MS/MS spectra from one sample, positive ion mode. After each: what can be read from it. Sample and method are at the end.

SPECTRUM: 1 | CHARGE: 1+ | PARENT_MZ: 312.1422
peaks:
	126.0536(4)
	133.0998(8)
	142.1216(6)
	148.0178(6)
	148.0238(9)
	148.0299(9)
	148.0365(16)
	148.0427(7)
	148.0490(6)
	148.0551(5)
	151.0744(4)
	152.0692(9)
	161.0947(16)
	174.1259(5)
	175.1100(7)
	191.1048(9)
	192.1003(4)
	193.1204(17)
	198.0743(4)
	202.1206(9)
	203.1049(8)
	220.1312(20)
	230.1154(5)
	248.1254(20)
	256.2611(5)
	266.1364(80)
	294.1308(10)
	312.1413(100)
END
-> C15H21NO6, [M+H]+: 3-Pyrrolidineacetic acid, 2-carboxy-4-[(1Z,3E,5R)-5-carboxy-1-methyl-1,3-hexadien-1-yl]-, (2S,3S,4S)- or an isomer (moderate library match). C(=CC=C(C)C1CNC(C(=O)O)C1CC(=O)O)C(C)C(=O)O. Retention 163 s.
Annotated peaks: 126.0536: C6H8NO2+; 133.0998: C10H13+; 152.0692: C8H10NO2+; 161.0947: C11H13O+; 174.1259: C12H16N+; 175.1100: C12H15O+; 191.1048: C12H15O2+; 192.1003: C11H14NO2+; 193.1204: C12H17O2+; 198.0743: C9H12NO4+; 202.1206: C13H16NO+; 203.1049: C13H15O2+; 220.1312: C13H18NO2+ (loss of C2H4O4); 230.1154: C14H16NO2+ (loss of CH6O4); 248.1254: C14H18NO3+ (loss of CH2O2 + H2O); 266.1364: C14H20NO4+ (loss of CH2O2); 294.1308: C15H20NO5+ (loss of H2O); 312.1413: precursor

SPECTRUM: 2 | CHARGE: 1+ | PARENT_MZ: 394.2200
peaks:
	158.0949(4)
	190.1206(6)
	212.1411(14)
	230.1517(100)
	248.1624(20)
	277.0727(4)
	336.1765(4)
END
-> Ion formula C21H32NO6+; adduct and structure open. Retention 167 s.
Annotated peaks: 190.1206: C12H16NO+; 212.1411: C15H18N+; 230.1517: C15H20NO+; 248.1624: C15H22NO2+

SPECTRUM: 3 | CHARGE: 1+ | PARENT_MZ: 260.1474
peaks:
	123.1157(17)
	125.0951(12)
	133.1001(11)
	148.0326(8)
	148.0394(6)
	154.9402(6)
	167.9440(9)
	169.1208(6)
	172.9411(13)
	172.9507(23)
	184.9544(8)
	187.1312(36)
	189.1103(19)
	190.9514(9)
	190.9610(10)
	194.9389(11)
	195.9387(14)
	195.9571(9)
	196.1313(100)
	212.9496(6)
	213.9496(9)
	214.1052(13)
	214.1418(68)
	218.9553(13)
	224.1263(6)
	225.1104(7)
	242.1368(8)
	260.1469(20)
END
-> Ion C12H22NO5+, likely [M+H]+ of C12H21NO5; structure open. Retention 169 s.
Annotated peaks: 123.1157: C9H15+; 125.0951: C8H13O+; 133.1001: C10H13+; 169.1208: C10H17O2+ (loss of C2H5NO3); 187.1312: C10H19O3+ (loss of C2H3NO2); 189.1103: C9H17O4+ (loss of C3H5NO); 196.1313: C11H18NO2+ (loss of CH2O2 + H2O); 214.1052: C10H16NO4+ (loss of C2H6O); 214.1418: C11H20NO3+ (loss of CH2O2); 224.1263: C12H18NO3+ (loss of 2 H2O); 225.1104: C12H17O4+ (loss of H2O + NH3); 242.1368: C12H20NO4+ (loss of H2O); 260.1469: precursor

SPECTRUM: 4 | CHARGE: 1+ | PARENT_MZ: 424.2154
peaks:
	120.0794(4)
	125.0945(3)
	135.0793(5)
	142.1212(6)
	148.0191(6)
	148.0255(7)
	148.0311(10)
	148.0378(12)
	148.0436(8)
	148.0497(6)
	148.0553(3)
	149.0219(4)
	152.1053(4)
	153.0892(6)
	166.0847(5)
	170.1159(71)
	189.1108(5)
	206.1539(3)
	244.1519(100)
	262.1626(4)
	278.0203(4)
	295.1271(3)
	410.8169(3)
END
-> Ion C18H34NO10+, likely [M+H]+ of C18H33NO10; structure open. Retention 170 s.
Annotated peaks: 135.0793: C9H11O+; 142.1212: C8H16NO+; 148.0378: C8H6NO2+; 149.0219: C8H5O3+; 152.1053: C9H14NO+; 153.0892: C9H13O2+; 166.0847: C9H12NO2+; 170.1159: C9H16NO2+; 189.1108: C9H17O4+; 244.1519: C12H22NO4+

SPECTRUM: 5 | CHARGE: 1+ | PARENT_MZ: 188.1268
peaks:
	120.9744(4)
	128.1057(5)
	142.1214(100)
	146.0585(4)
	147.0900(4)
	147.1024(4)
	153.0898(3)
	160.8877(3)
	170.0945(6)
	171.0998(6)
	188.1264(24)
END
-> Ion C9H18NO3+, likely [M+H]+ of C9H17NO3; structure open. Retention 173 s.
Annotated peaks: 128.1057: C7H14NO+ (loss of C2H4O2); 142.1214: C8H16NO+ (loss of CH2O2); 171.0998: C9H15O3+ (loss of NH3); 188.1264: precursor

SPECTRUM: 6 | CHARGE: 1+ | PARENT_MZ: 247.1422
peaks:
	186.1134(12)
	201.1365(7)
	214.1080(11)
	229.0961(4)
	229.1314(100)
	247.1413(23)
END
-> Ion formula C14H19N2O2+; adduct and structure open. Retention 180 s.
Annotated peaks: 186.1134: C12H14N2+•; 201.1365: C13H17N2+ (loss of CH2O2); 214.1080: C13H14N2O+•; 229.1314: C14H17N2O+ (loss of H2O); 247.1413: precursor

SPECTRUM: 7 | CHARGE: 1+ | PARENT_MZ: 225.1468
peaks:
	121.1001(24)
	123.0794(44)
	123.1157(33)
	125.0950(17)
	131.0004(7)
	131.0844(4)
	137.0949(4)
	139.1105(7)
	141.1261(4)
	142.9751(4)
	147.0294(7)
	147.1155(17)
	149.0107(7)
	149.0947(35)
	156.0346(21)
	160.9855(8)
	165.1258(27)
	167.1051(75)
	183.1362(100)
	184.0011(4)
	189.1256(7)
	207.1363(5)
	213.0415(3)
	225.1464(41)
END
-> Ion formula C13H21O3+; adduct and structure open. Retention 181 s.
Annotated peaks: 121.1001: C9H13+; 123.0794: C8H11O+; 123.1157: C9H15+; 125.0950: C8H13O+; 131.0844: C10H11+ (loss of C3H10O3); 139.1105: C9H15O+ (loss of C4H6O2); 141.1261: C9H17O+ (loss of C4H4O2); 147.1155: C11H15+ (loss of C2H6O3); 149.0947: C10H13O+ (loss of C3H8O2); 165.1258: C11H17O+ (loss of C2H4O2); 167.1051: C10H15O2+ (loss of C3H6O); 183.1362: C11H19O2+ (loss of C2H2O); 189.1256: C13H17O+ (loss of 2 H2O); 207.1363: C13H19O2+ (loss of H2O); 225.1464: precursor

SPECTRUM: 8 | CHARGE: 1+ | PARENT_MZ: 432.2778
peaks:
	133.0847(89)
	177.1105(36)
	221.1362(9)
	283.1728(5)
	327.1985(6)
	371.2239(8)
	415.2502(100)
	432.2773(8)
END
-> [M+NH4]+ of C18H38O10: Nonaethylene glycol, OCCOCCOCCOCCOCCOCCOCCOCCOCCO. Likely class: Organooxygen compounds. Retention 181 s.
Structure candidates for C18H38O10 [M+NH4]+, most likely first: Nonaethylene glycol, OCCOCCOCCOCCOCCOCCOCCOCCOCCO 0.91; none of these 0.09
Annotated peaks: 133.0847: C6H13O3+ from *CCOCCOCCO; 177.1105: C8H17O4+ from *CCOCCOCCOCCO; 221.1362: C10H21O5+ from *CCOCCOCCOCCOCCO; 283.1728: C12H27O7+ from *OCCOCCOCCOCCOCCOCCO; 327.1985: C14H31O8+ from *OCCOCCOCCOCCOCCOCCOCCO; 371.2239: C16H35O9+ from *OCCOCCOCCOCCOCCOCCOCCOCCO; 415.2502: C18H39O10+ (loss of NH3); 432.2773: precursor

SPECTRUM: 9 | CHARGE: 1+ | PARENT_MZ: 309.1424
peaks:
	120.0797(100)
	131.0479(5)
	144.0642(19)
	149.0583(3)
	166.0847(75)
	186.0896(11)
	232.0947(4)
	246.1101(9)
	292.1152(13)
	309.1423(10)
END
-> Ion C15H21N2O5+, likely [M+H]+ of C15H20N2O5; structure open. Retention 182 s.
Structure candidates for C15H20N2O5 [M+H]+, most likely first: COC(=O)C(N)CCC(=O)NC(Cc1ccccc1)C(=O)O (in silico) 0.16; none of these 0.84
Annotated peaks: 120.0797: C8H10N+; 131.0479: C9H7O+; 144.0642: C6H10NO3+; 166.0847: C9H12NO2+; 186.0896: C12H12NO+; 246.1101: C14H16NO3+ (loss of CH5NO2); 292.1152: C15H18NO5+ (loss of NH3); 309.1423: precursor

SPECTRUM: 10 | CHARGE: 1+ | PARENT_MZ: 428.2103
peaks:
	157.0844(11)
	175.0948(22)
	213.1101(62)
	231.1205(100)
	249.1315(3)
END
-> Ion C17H34NO11+, likely [M+NH4]+ of C17H30O11; structure open. Retention 183 s.
Annotated peaks: 157.0844: C8H13O3+; 175.0948: C8H15O4+; 213.1101: C11H17O4+; 231.1205: C11H19O5+

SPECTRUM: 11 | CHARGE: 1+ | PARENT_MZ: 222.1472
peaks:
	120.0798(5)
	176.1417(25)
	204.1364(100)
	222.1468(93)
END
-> Ion formula C13H20NO2+; adduct and structure open. Retention 184 s.
Annotated peaks: 120.0798: C8H10N+; 176.1417: C12H18N+ (loss of CH2O2); 204.1364: C13H18NO+ (loss of H2O); 222.1468: precursor

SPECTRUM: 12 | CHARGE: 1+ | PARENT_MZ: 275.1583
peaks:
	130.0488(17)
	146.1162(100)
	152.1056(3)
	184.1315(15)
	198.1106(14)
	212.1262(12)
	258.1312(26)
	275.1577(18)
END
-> Ion C12H23N2O5+, likely [M+H]+ of C12H22N2O5; structure open. Likely class: Carboxylic acids and derivatives. Retention 186 s.
Annotated peaks: 130.0488: C5H8NO3+; 146.1162: C7H16NO2+; 184.1315: C10H18NO2+ (loss of C2H5NO3); 198.1106: C10H16NO3+ (loss of C2H7NO2); 212.1262: C11H18NO3+ (loss of CH5NO2); 258.1312: C12H20NO5+ (loss of NH3); 275.1577: precursor

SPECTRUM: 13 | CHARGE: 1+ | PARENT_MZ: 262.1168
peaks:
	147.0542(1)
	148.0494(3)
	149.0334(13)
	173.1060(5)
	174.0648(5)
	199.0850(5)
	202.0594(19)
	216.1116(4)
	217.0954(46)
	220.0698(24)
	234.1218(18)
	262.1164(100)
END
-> Imazapyr, C13H15N3O3, [M+H]+, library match (level 2). SMILES c1ccc(C(=O)O)c(C2=NC(C)(C(C)C)C(=O)N2)n1. Retention 191 s.
Annotated peaks: 147.0542: C8H7N2O+; 148.0494: C7H6N3O+; 149.0334: C7H5N2O2+; 173.1060: C11H13N2+ (loss of C2H3NO3); 174.0648: C9H8N3O+ (loss of C4H8O2); 199.0850: C12H11N2O+ (loss of CH5NO2); 202.0594: C10H8N3O2+ (loss of C3H8O); 216.1116: C12H14N3O+ (loss of CH2O2); 217.0954: C12H13N2O2+ (loss of CH3NO); 220.0698: C10H10N3O3+ (loss of C3H6); 234.1218: C12H16N3O2+ (loss of CO); 262.1164: precursor

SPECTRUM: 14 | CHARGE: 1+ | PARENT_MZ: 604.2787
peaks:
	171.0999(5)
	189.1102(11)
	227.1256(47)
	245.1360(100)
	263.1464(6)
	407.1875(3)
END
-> Ion C24H46NO16+, likely [M+NH4]+ of C24H42O16; structure open. Retention 198 s.
Annotated peaks: 171.0999: C9H15O3+; 189.1102: C9H17O4+; 227.1256: C12H19O4+; 245.1360: C12H21O5+; 263.1464: C12H23O6+

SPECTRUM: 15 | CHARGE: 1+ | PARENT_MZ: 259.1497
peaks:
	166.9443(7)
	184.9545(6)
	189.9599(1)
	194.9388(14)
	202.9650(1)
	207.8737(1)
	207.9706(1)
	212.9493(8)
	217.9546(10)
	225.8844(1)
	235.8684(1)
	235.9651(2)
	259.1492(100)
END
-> Not annotated. Retention 203 s.

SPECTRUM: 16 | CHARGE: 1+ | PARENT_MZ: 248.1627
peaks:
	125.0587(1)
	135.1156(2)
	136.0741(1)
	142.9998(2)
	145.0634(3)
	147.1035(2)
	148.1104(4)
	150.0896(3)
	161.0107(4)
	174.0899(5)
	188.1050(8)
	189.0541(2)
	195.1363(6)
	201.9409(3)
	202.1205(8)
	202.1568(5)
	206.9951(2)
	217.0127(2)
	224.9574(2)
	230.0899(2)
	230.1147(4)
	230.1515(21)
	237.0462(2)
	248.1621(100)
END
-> Ion formula C15H22NO2+; adduct and structure open. Retention 206 s.
Annotated peaks: 125.0587: C7H9O2+; 135.1156: C10H15+; 136.0741: C8H10NO+; 145.0634: C10H9O+; 148.1104: C10H14N+; 150.0896: C9H12NO+ (loss of C6H10O); 174.0899: C11H12NO+ (loss of C4H10O); 188.1050: C12H14NO+ (loss of C3H8O); 195.1363: C12H19O2+ (loss of C3H3N); 202.1205: C13H16NO+ (loss of C2H6O); 202.1568: C14H20N+ (loss of CH2O2); 230.1515: C15H20NO+ (loss of H2O); 248.1621: precursor

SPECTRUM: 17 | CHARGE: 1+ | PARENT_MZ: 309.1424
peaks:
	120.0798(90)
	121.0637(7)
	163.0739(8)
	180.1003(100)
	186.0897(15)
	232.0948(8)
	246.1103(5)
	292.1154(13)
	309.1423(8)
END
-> Ion C15H21N2O5+, likely [M+H]+ of C15H20N2O5; structure open. Retention 207 s.
Structure candidates for C15H20N2O5 [M+H]+, most likely first: COC(=O)C(Cc1ccccc1)NC(=O)CCC(N)C(=O)O (in silico) 0.23; none of these 0.77
Annotated peaks: 120.0798: C8H10N+; 121.0637: C8H9O+; 163.0739: C10H11O2+; 180.1003: C10H14NO2+; 186.0897: C12H12NO+; 232.0948: C13H14NO3+ (loss of C2H7NO2); 246.1103: C14H16NO3+ (loss of CH5NO2); 292.1154: C15H18NO5+ (loss of NH3); 309.1423: precursor

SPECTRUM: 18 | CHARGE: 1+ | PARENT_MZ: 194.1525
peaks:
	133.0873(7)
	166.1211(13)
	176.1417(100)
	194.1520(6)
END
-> Ion formula C12H20NO+; adduct and structure open. Retention 209 s.
Annotated peaks: 166.1211: C10H16NO+ (loss of C2H4); 176.1417: C12H18N+ (loss of H2O); 194.1520: precursor

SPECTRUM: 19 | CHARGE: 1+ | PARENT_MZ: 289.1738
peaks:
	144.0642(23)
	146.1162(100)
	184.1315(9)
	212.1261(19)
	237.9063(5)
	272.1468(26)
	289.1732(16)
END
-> Ion C13H25N2O5+, likely [M+H]+ of C13H24N2O5; structure open. Retention 211 s.
Structure candidates for C13H24N2O5 [M+H]+, most likely first: COC(=O)C(N)CCC(=O)NC(CC(C)C)C(=O)OC (in silico) 0.12; none of these 0.88
Annotated peaks: 144.0642: C6H10NO3+; 146.1162: C7H16NO2+; 184.1315: C10H18NO2+; 212.1261: C11H18NO3+ (loss of C2H7NO2); 272.1468: C13H22NO5+ (loss of NH3); 289.1732: precursor

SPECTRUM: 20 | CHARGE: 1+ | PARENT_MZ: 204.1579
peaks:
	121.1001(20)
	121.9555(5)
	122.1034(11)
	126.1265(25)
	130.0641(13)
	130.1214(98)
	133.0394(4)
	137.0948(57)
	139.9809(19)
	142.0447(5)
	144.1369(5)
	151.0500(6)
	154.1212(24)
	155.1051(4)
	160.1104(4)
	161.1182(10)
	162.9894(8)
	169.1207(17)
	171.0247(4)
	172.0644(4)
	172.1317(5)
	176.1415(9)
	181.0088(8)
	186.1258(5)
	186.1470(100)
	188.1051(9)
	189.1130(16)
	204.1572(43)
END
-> Ion C10H22NO3+, likely [M+H]+ of C10H21NO3; structure open. Retention 211 s.
Annotated peaks: 121.1001: C9H13+ (loss of CH9NO3); 126.1265: C8H16N+ (loss of C2H6O3); 130.1214: C7H16NO+ (loss of C3H6O2); 137.0948: C9H13O+ (loss of CH9NO2); 144.1369: C8H18NO+ (loss of C2H4O2); 154.1212: C9H16NO+ (loss of CH6O2); 155.1051: C9H15O2+ (loss of CH7NO); 169.1207: C10H17O2+ (loss of H2O + NH3); 172.1317: C9H18NO2+ (loss of CH4O); 186.1470: C10H20NO2+ (loss of H2O); 204.1572: precursor

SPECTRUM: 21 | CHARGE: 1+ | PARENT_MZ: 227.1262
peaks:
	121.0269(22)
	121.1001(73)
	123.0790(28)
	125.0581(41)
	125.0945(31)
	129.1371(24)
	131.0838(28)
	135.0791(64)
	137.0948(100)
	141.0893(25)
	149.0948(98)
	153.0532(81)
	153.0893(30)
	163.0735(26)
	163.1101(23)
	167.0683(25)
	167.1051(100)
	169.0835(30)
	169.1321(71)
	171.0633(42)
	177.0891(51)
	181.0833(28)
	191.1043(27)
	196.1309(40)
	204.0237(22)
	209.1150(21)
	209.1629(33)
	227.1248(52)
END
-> Ion C12H19O4+, likely [M+H]+ of C12H18O4; structure open. Retention 214 s.
Annotated peaks: 121.0269: C7H5O2+; 121.1001: C9H13+; 123.0790: C8H11O+; 125.0581: C7H9O2+; 125.0945: C8H13O+; 131.0838: C10H11+ (loss of C2H8O4); 135.0791: C9H11O+ (loss of C3H8O3); 137.0948: C9H13O+ (loss of C3H6O3); 141.0893: C8H13O2+ (loss of C4H6O2); 149.0948: C10H13O+ (loss of C2H6O3); 153.0532: C8H9O3+ (loss of C4H10O); 153.0893: C9H13O2+ (loss of C3H6O2); 163.0735: C10H11O2+ (loss of C2H8O2); 163.1101: C11H15O+ (loss of CH2O2 + H2O); 167.0683: C9H11O3+ (loss of C3H8O); 167.1051: C10H15O2+ (loss of C2H4O2); 169.0835: C9H13O3+ (loss of C3H6O); 171.0633: C8H11O4+ (loss of C4H8); 177.0891: C11H13O2+ (loss of CH6O2); 181.0833: C10H13O3+ (loss of C2H6O); 191.1043: C12H15O2+ (loss of 2 H2O); 209.1150: C12H17O3+ (loss of H2O); 227.1248: precursor

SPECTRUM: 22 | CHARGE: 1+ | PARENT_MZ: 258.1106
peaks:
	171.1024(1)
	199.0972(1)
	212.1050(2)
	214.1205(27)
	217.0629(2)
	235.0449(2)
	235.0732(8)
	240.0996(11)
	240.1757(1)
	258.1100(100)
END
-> Ion C15H16NO3+, likely [M+H]+ of C15H15NO3; structure open. Retention 217 s.
Structure candidates for C15H15NO3 [M+H]+, most likely first: CCn1c2c(c3cc(C(=O)O)ccc31)CCCC2=O 0.21; none of these 0.79
Annotated peaks: 212.1050: C14H14NO+ (loss of CH2O2); 214.1205: C14H16NO+ (loss of CO2); 240.0996: C15H14NO2+ (loss of H2O); 258.1100: precursor

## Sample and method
Mass spectrometer: Orbitrap Fusion
Study design: Interlaboratory comparison of LC-MS profiling of marine dissolved organic matter and algal extracts. Samples include algal extract alone, a marine DOM matrix, and mixtures of algal extract with the matrix at different proportions.
Preparation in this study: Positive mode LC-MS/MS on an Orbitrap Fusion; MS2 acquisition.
Method: positive mode, MS2, Orbitrap Fusion
Project: DOM Interlab-LCMS 2021 - lab20
